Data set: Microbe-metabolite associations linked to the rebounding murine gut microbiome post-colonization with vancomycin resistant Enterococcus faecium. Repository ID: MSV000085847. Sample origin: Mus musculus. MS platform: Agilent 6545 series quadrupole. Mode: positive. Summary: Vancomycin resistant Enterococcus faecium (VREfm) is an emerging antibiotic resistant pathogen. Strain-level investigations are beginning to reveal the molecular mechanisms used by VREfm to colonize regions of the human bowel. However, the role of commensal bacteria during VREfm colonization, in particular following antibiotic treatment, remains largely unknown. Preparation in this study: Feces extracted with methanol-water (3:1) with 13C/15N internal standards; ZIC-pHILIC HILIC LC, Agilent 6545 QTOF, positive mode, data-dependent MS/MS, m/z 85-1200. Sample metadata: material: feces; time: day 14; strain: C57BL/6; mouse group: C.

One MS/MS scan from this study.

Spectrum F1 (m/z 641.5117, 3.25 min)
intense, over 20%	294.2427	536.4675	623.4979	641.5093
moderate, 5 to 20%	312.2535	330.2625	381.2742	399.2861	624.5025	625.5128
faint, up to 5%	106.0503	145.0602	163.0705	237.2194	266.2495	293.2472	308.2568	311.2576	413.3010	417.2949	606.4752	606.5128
The ion is C36H69N2O7+. Class: Carboxylic acids and derivatives. Confidence 1.00.
Assigned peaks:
106.0503 C3H8NO3+
145.0602 C5H9N2O3+
294.2427 C18H32NO2+
312.2535 C18H34NO3+
330.2625 C18H36NO4+
381.2742 C21H37N2O4+
536.4675 C33H62NO4+
623.4979 C36H67N2O6+ loss of H2O
641.5093 C36H69N2O7+ precursor
